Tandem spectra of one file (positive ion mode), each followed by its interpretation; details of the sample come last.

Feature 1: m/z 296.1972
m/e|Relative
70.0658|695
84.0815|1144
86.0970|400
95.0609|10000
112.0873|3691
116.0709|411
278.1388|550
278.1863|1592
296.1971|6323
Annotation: C15H26N3O3+; most likely C15H25N3O3 as [M+H]+. No structure assigned. Retention time: 2.5 min.
Candidates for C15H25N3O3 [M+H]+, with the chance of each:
  O=C(O)CCCCCCCCC(=O)NCCc1cnc[nH]1 (in silico) (20%)
  CCCCCCC(=O)CC(O)C(=O)NCCc1cnc[nH]1 (11%)
  something else (69%)

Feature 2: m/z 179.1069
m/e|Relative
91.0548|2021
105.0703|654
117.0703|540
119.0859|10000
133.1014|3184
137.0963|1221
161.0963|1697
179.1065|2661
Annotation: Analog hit: 3-hydroxy-4,6-nonadienoic acid | CCC=CC=CC(O)CC(=O)O | [M+H-H2O]+ | delta +26.0157 | +C2H2. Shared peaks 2, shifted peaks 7. That gives C11H15O2+. Most simply C2H2 more (two carbons and a double bond), position undetermined. Treat the relationship as a lead only. Retention time: 2.6 min.

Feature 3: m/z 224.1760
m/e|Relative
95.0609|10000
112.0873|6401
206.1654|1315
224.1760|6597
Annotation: Level 2: C12H21N3O | [M+H]+ | C(=O)(CCCCCC)NCCc1c[nH]cn1. Retention time: 2.6 min.

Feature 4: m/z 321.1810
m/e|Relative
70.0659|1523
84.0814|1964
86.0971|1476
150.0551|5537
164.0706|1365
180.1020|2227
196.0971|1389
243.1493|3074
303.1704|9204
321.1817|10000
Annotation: Ion formula probably C17H25N2O4+. Retention time: 2.6 min.

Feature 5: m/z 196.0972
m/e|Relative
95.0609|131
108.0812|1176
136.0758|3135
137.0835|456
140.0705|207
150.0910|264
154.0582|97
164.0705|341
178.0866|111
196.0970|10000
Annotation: The ion is C10H14NO3+. Retention time: 2.6 min.

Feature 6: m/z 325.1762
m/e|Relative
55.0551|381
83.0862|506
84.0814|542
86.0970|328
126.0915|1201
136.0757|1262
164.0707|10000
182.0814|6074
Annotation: Ion formula probably C16H25N2O5+. Another ion of the same compound would help confirm this. Retention time: 2.6 min.

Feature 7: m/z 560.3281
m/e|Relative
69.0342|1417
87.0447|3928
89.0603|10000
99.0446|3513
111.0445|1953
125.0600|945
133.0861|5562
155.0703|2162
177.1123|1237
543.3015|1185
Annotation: C24H50NO13+; most likely C24H46O13 as [M+NH4]+. No structure assigned. Retention time: 2.6 min.

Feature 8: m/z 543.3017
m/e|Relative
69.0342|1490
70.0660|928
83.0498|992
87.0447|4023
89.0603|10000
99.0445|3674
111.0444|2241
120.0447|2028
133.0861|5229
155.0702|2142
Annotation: The ion is C24H47O13+. Retention time: 2.6 min.

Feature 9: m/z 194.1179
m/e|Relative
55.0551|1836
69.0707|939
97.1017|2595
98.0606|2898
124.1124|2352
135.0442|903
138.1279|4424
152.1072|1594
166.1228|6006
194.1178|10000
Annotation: The ion is C11H16NO2+. Retention time: 2.6 min.

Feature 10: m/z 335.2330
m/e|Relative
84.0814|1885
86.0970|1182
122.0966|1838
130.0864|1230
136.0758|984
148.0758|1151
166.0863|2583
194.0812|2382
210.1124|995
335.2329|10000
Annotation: Formula only (level 4): C19H30N2O3, [M+H]+. Retention time: 2.7 min.

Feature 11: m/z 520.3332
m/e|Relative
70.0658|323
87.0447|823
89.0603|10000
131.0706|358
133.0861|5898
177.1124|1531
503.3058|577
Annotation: Putatively undecaethylene glycol (C22H46O12, [M+NH4]+): C(COCCOCCOCCOCCOCCO)OCCOCCOCCOCCOCCO. Retention time: 2.7 min.

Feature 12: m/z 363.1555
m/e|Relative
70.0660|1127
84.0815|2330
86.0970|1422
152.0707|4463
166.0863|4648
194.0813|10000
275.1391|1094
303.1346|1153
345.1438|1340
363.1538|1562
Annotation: C18H23N2O6+; most likely C18H22N2O6 as [M+H]+. No structure assigned. Retention time: 2.7 min.

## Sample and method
Organism: Homo sapiens
MS platform: Q Exactive
Time: visit T1
Clinical group: rheumatoid arthritis
Treatment: anti-inflammatory diet
Extract: methanol-water (1:1)
Material: feces
Method: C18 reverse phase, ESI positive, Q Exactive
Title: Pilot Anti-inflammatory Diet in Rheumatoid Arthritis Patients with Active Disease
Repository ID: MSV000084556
